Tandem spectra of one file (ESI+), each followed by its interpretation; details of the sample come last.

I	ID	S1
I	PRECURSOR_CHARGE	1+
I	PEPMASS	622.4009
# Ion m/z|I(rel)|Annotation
87.0437|0.23|C4H7O2+
89.0594|1.00|C4H9O2+
131.0700|0.05|C6H11O3+
133.0856|0.55|
147.1012|0.03|
177.1121|0.12|C8H17O4+
Ion C27H60NO14+, likely [M+NH4]+ of C27H56O14; structure open. Class: Organooxygen compounds. Confidence 0.95. Observed at 4.6 min.
Ranked candidates for C27H56O14 [M+NH4]+: COCCOCCOCCOCCOCCOCCOCCOCCOCCOCCOCCOCCOCCO (0.30); CC(O)COCCOCCOCCOCCOCCOCCOCCOCCOCCOCCOCCOCCO (in silico) (0.04); not listed (0.66)

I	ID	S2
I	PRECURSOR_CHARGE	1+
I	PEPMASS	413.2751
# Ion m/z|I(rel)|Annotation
86.0963|0.06|
87.0439|0.13|C4H7O2+
89.0596|1.00|C4H9O2+
101.0596|0.04|C5H9O2+
103.0752|0.08|C5H11O2+
133.0860|0.36|
147.1017|0.05|C7H15O3+
177.1125|0.05|C8H17O4+
Ion C19H41O9+, likely [M+H]+ of C19H40O9; structure open. Confidence 0.91. Observed at 4.7 min.

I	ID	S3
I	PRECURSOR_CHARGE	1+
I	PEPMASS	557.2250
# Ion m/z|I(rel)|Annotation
72.0808|0.09|C4H10N+
84.0444|0.04|C4H6NO+
86.0965|0.07|C5H12N+
98.0600|0.05|C5H8NO+
113.0709|0.04|
116.0707|0.06|C5H10NO2+
120.0809|1.00|C8H10N+
166.0865|0.07|C9H12NO2+
173.0925|0.06|C7H13N2O3+
181.0609|0.09|C8H9N2O3+
199.0716|0.05|C8H11N2O4+
217.0823|0.37|C8H13N2O5+
245.0771|0.39|C9H13N2O6+
270.1452|0.17|C12H20N3O4+
313.1551|0.27|C18H21N2O3+
392.1454|0.03|
Ion C27H33N4O9+, likely [M+H]+ of C27H32N4O9; structure open. Class: Polypeptides. Confidence 0.98. Observed at 4.7 min.
Ranked candidates for C27H32N4O9 [M+H]+: NC(CC(=O)O)C(=O)NC(CCC(=O)O)C(=O)NC(Cc1ccccc1)C(=O)NC(Cc1ccccc1)C(=O)O (in silico) (0.15); not listed (0.85)

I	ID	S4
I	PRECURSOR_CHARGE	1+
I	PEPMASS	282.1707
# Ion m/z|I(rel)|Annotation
69.0697|0.04|
70.0650|0.24|C4H8N+
71.0490|0.13|C4H7O+
81.0698|0.05|C6H9+
83.0854|0.03|
97.0647|0.09|C6H9O+
98.0599|0.54|C5H8NO+
99.0439|1.00|C5H7O2+
107.0854|0.11|C8H11+
116.0705|0.03|
122.0963|0.12|C8H12N+
124.1120|0.25|C8H14N+
125.0961|0.61|C8H13O+
134.0965|0.03|
142.1227|0.23|C8H16NO+
150.0915|0.14|C9H12NO+
222.1496|0.05|C13H20NO2+ (C2H4O2 lost)
240.1603|0.04|
282.1711|0.06|precursor
The ion is C15H24NO4+. Confidence 0.98. Observed at 4.7 min.

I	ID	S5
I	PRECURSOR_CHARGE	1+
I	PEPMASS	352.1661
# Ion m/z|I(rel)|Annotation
70.0649|0.09|
72.0806|0.03|
86.0962|0.03|
98.0598|0.12|
116.0706|0.05|
120.0806|0.19|C8H10N+ phenylalanine immonium
130.0650|0.38|C9H8N+ indolylmethyl (quinolinium)
132.0806|0.28|C9H10N+
144.0807|0.49|C10H10N+
146.0600|0.12|C9H8NO+
152.1070|0.08|
159.0917|1.00|C10H11N2+ tryptophan immonium
160.0755|0.03|C10H10NO+
170.0602|0.21|C11H8NO+
335.1409|0.05|
[M+H]+ of Trp-Phe (C20H21N3O3); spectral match. NC(Cc1c[nH]c2ccccc12)C(=O)NC(Cc1ccccc1)C(=O)O. (Carboxylic acids and derivatives). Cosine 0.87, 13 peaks. Observed at 4.7 min.

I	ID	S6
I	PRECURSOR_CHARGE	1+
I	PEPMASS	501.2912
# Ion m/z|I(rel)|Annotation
70.0651|0.04|
72.0807|0.05|
87.0440|0.17|C4H7O2+
89.0597|0.25|C4H9O2+
103.0390|1.00|C4H7O3+
117.0547|0.03|
131.0704|0.04|
133.0861|0.13|
147.0655|0.05|C6H11O4+
The ion is C22H45O12+. Class: Carboxylic acids and derivatives. Confidence 0.94. Observed at 4.7 min.

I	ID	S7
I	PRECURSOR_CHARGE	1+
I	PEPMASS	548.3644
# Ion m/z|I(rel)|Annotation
87.0438|0.21|C4H7O2+
89.0594|1.00|C4H9O2+
103.0751|0.04|
131.0701|0.04|C6H11O3+
133.0857|0.52|
147.1014|0.06|C7H15O3+
175.0965|0.03|
177.1122|0.11|C8H17O4+
Ion C24H54NO12+, likely [M+NH4]+ of C24H50O12; structure open. Class: Organooxygen compounds. Confidence 0.93. Observed at 4.7 min.
Ranked candidates for C24H50O12 [M+NH4]+: CCOCCOCCOCCOCCOCCOCCOCCOCCOCCOCCOCCO (in silico) (0.13); not listed (0.87)

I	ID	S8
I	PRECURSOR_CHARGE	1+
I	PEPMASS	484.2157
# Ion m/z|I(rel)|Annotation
70.0650|0.17|C4H8N+
72.0806|0.13|C4H10N+
86.0598|0.04|C4H8NO+
86.0963|0.12|C5H12N+
87.0997|0.03|
98.0600|0.19|C5H8NO+
99.0441|0.05|C5H7O2+
107.0857|0.03|C8H11+
110.0962|0.03|C7H12N+
116.0706|0.06|C5H10NO2+
120.0807|0.03|C8H10N+
125.0962|0.04|C8H13O+
135.0804|0.03|
152.1071|0.06|C9H14NO+
153.0910|0.10|C9H13O2+
195.1243|0.11|C11H17NO2+•
196.1274|0.11|
197.1294|0.07|
208.1338|0.05|C12H18NO2+
220.0945|0.07|C10H15NNaO3+
250.1451|0.05|
268.1552|0.05|
290.1372|0.33|
350.1585|0.09|C18H24NO6+
354.1535|0.30|C17H24NO7+
402.2141|0.15|
424.1961|0.82|C21H30NO8+ (H5NaO2 lost)
484.2172|1.00|precursor
The ion is C21H35NNaO10+. Another ion of the same compound would help confirm this. Confidence 0.94. Observed at 4.8 min.

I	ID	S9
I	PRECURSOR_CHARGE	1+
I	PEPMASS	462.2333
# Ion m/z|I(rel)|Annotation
69.0334|0.06|C4H5O+
69.0698|0.03|
70.0651|0.04|
81.0334|0.05|C5H5O+
93.0698|0.08|C7H9+
97.0647|0.17|C6H9O+
98.0600|0.70|C5H8NO+
99.0440|0.19|C5H7O2+
107.0854|0.20|C8H11+
109.1011|0.06|C8H13+
110.0963|0.10|C7H12N+
111.0803|0.12|C7H11O+
117.0545|0.03|
125.0960|0.17|C8H13O+
135.0804|0.13|C9H11O+
152.1070|0.22|C9H14NO+
153.0909|0.50|C9H13O2+
154.0862|0.04|C8H12NO2+
170.1176|0.13|C9H16NO2+
171.1015|0.09|C9H15O3+
190.1225|0.04|
208.1334|0.14|C12H18NO2+
232.1334|0.08|C14H18NO2+
250.1439|0.32|C14H20NO3+
268.1545|0.16|C14H22NO4+
384.2019|0.14|C19H30NO7+ (C2H6O3 lost)
402.2124|1.00|C19H32NO8+ (C2H4O2 lost)
462.2330|0.11|precursor
The ion is C21H36NO10+. Confidence 0.96. Observed at 4.8 min.

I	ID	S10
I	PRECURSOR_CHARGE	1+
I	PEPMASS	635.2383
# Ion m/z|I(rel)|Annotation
84.0806|0.14|C5H10N+
86.0962|0.04|
89.0596|0.03|
116.0704|0.07|C5H10NO2+
129.1022|0.05|C6H13N2O+
138.0549|0.04|
159.0917|0.15|C10H11N2+
166.0499|0.09|C8H8NO3+
184.0606|0.18|C8H10NO4+
194.0448|0.08|C9H8NO4+
212.0555|0.97|C9H10NO5+
217.1338|0.43|C13H17N2O+
235.1292|0.07|C9H19N2O5+
245.1288|0.06|C14H17N2O2+
260.1394|0.03|
276.0541|0.39|C10H14NO6S+
281.1136|0.05|C13H17N2O5+
288.1344|0.03|
300.1197|0.05|C12H18N3O6+
301.1552|0.05|C17H21N2O3+
318.1815|0.05|C17H24N3O3+
345.1118|1.00|
373.1071|0.44|C15H21N2O7S+
428.1820|0.29|
492.1797|0.47|C23H30N3O7S+
520.1747|0.14|C24H30N3O8S+
599.2349|0.04|C29H35N4O10+ (H4S lost)
Ion C29H39N4O10S+, likely [M+H]+ of C29H38N4O10S; structure open. Confidence 0.95. Observed at 4.8 min.

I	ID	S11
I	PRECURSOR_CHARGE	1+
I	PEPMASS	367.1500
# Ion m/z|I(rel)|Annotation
61.0284|0.14|C2H5O2+
69.0333|0.05|C4H5O+
81.0333|0.06|C5H5O+
86.0963|0.45|C5H12N+
98.0837|0.06|
99.0440|0.05|C5H7O2+
99.0915|0.38|C5H11N2+
117.0545|0.10|C5H9O3+
147.0915|1.00|C9H11N2+
159.0915|0.57|C10H11N2+
173.0709|0.16|C10H9N2O+
173.1073|0.66|C11H13N2+
175.0864|0.57|C10H11N2O+
185.1072|0.19|C12H13N2+
186.1150|0.07|
189.1021|0.16|C11H13N2O+
195.1491|0.05|C11H19N2O+
199.1228|0.06|C13H15N2+
203.1177|0.09|C12H15N2O+
217.0970|0.18|C12H13N2O2+
219.0763|0.25|C11H11N2O3+
233.0922|0.05|C12H13N2O3+
245.1284|0.09|C14H17N2O2+
247.1441|0.12|C14H19N2O2+
263.1389|0.09|C14H19N2O3+
291.1338|0.22|C15H19N2O4+ (C2H4O3 lost)
335.1231|0.19|C16H19N2O6+ (CH4O lost)
367.1492|0.07|precursor
Tentative composition C17H23N2O7+. Confidence 0.56. Observed at 4.8 min.

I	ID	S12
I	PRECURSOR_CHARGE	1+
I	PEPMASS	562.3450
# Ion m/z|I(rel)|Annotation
87.0445|0.12|C4H7O2+
89.0602|0.25|C4H9O2+
103.0396|1.00|C4H7O3+
131.0712|0.04|
133.0868|0.16|
147.0663|0.09|
177.1137|0.04|
235.1199|0.04|
Ion C24H52NO13+, likely [M+NH4]+ of C24H48O13; structure open. Class: Carboxylic acids and derivatives. Confidence 0.99. Observed at 4.8 min.
Ranked candidates for C24H48O13 [M+NH4]+: CCOC(=O)COCCOCCOCCOCCOCCOCCOCCOCCOCCOCCO (in silico) (0.19); COC(=O)CCOCCOCCOCCOCCOCCOCCOCCOCCOCCOCCO (0.03); not listed (0.78)

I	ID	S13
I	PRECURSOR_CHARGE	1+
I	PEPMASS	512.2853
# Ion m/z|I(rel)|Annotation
70.0648|0.43|C4H8N+
72.0805|0.21|C4H10N+
74.0597|0.29|C3H8NO+
85.0280|0.15|C4H5O2+
86.0961|0.85|C5H12N+
87.0994|0.23|
93.0695|0.09|C7H9+
98.0596|0.54|C5H8NO+
99.0436|0.10|C5H7O2+
107.0851|0.09|C8H11+
110.0960|0.14|C7H12N+
127.0387|0.13|C6H7O3+
128.1066|0.29|C7H14NO+
145.0493|0.11|C6H9O4+
154.0860|0.11|C8H12NO2+
159.1163|0.10|C12H15+
193.1080|0.20|
194.1114|0.12|
208.1327|0.09|C12H18NO2+
226.1433|0.09|C12H20NO3+
250.1547|0.24|
252.1957|0.16|C15H26NO2+
332.2220|1.00|C20H30NO3+
350.2326|0.30|C20H32NO4+
378.2282|0.10|C21H32NO5+
396.2396|0.09|
462.2899|0.11|
494.2743|0.27|C26H40NO8+ (H2O lost)
The ion is C26H42NO9+. Confidence 1.00. Observed at 4.8 min.

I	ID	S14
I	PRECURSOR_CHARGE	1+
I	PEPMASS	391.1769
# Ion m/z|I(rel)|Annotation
130.0652|0.36|C9H8N+ indolylmethyl (quinolinium)
132.0808|0.20|C9H10N+
144.0809|0.14|C10H10N+
159.0918|1.00|C10H11N2+ tryptophan immonium
170.0603|0.27|C11H8NO+
188.0709|0.09|C11H10NO2+
215.0819|0.05|C12H11N2O2+
217.0976|0.08|C12H13N2O2+
243.0770|0.04|C13H11N2O3+
245.0925|0.39|C13H13N2O3+
Neutral formula C22H22N4O3 ([M+H]+); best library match H-trp-trp-oh, SMILES NC(Cc1c[nH]c2ccccc12)C(=O)NC(Cc1c[nH]c2ccccc12)C(=O)O. Class: Organic acids and derivatives / Carboxylic acids and derivatives. Observed at 4.8 min.

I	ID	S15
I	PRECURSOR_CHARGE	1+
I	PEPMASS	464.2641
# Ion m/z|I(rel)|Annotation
70.0650|0.90|C4H8N+
72.0806|0.15|C4H10N+
74.0599|1.00|C3H8NO+
83.0490|0.09|C5H7O+
84.0443|0.09|C4H6NO+
86.0963|0.14|C5H12N+
93.0698|0.10|C7H9+
98.0600|0.66|C5H8NO+
99.0440|0.17|C5H7O2+
105.0699|0.09|C8H9+
110.0964|0.34|C7H12N+
111.0440|0.15|C6H7O2+
119.0854|0.12|C9H11+
128.1070|0.80|C7H14NO+
133.1015|0.13|
145.1013|0.12|C11H13+
154.0865|0.19|C8H12NO2+
159.1171|0.11|C12H15+
180.1387|0.18|C11H18NO+
208.1337|0.11|C12H18NO2+
245.1143|0.22|
305.1767|0.16|
318.2081|0.12|
330.2089|0.11|
348.2179|0.10|
366.2294|0.29|
446.2562|0.32|
464.2664|0.10|precursor
The ion is C25H38NO7+. Confidence 0.98. Observed at 4.8 min.

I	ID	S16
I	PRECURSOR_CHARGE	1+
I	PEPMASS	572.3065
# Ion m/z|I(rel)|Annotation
86.0598|0.14|C4H8NO+
89.1071|0.12|
98.0598|0.64|C5H8NO+
99.0438|0.19|C5H7O2+
110.0962|0.18|C7H12N+
113.0707|0.11|
115.0864|0.14|
128.1067|0.17|C7H14NO+
136.0755|0.09|C8H10NO+
152.1069|0.11|C9H14NO+
154.0861|0.31|C8H12NO2+
170.1174|0.10|C9H16NO2+
180.1382|0.13|C11H18NO+
208.1331|0.42|C12H18NO2+
213.1236|0.10|
217.1334|0.16|
245.1283|0.12|
249.0983|0.17|
250.1438|0.38|C14H20NO3+
268.1543|0.49|C14H22NO4+
306.2065|0.17|C18H28NO3+
332.2224|0.10|C20H30NO3+
362.1820|0.10|
458.2533|0.47|C26H36NO6+
476.2626|0.33|C26H38NO7+ (C2H8O4 lost)
494.2739|1.00|C26H40NO8+ (C2H6O3 lost)
536.2856|0.09|C28H42NO9+ (2 H2O lost)
554.2949|0.11|C28H44NO10+ (H2O lost)
The ion is C28H46NO11+. Confidence 0.99. Observed at 4.9 min.

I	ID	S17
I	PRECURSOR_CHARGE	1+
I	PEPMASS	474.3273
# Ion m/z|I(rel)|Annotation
87.0438|0.12|C4H7O2+
89.0594|1.00|C4H9O2+
101.0594|0.05|
103.0751|0.10|
133.0858|0.64|
147.1014|0.09|
177.1122|0.05|C8H17O4+
191.1279|0.08|
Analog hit: undecaethylene glycol | OCCOCCOCCOCCOCCOCCOCCOCCOCCOCCOCCO | [M+NH4]+ | delta -46.0055 | -CH2O2. So [M+NH4]+ of C21H44O10. Treat the relationship as a lead only. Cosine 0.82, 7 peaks. Observed at 4.9 min.

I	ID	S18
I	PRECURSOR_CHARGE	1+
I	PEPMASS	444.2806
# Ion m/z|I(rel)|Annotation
87.0439|0.18|C4H7O2+
89.0596|0.17|C4H9O2+
101.0596|0.03|
103.0388|1.00|C4H7O3+
103.0751|0.05|C5H11O2+
117.0546|0.10|C5H9O3+
133.0860|0.07|
147.0653|0.05|C6H11O4+
147.1017|0.04|C7H15O3+
315.9995|0.04|
Ion C19H42NO10+, likely [M+NH4]+ of C19H38O10; structure open. Class: Carboxylic acids and derivatives. Confidence 0.97. Observed at 4.9 min.
Ranked candidates for C19H38O10 [M+NH4]+: CCOC(=O)COCCOCCOCCOCCOCCOCCOCCOC (0.27); CCOCCOCCOCCOCCOCCOCCOCCOCC(=O)OC (0.04); not listed (0.69)

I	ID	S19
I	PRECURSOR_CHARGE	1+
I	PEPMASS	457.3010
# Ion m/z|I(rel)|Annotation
87.0439|0.11|C4H7O2+
89.0596|1.00|C4H9O2+
101.0596|0.06|C5H9O2+
103.0753|0.08|C5H11O2+
133.0860|0.48|
147.1017|0.10|C7H15O3+
177.1125|0.05|C8H17O4+
The ion is C21H45O10+. Class: Organooxygen compounds. Confidence 0.98. Observed at 4.9 min.

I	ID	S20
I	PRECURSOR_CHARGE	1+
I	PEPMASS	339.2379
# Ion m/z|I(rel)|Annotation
87.0439|0.09|C4H7O2+
89.0596|1.00|C4H9O2+
101.0596|0.20|C5H9O2+
103.0753|0.47|C5H11O2+
117.0908|0.04|
147.1017|0.23|C7H15O3+
161.1175|0.04|C8H17O3+
Ion C16H35O7+, likely [M+H]+ of C16H34O7; structure open. Confidence 0.94. Observed at 4.9 min.

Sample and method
Species: Burkholderia
Acquired on: Orbitrap ID-X
Medium: M9
Extract: XAD resin
Method: Orbitrap ID-X LC-MS/MS
Study: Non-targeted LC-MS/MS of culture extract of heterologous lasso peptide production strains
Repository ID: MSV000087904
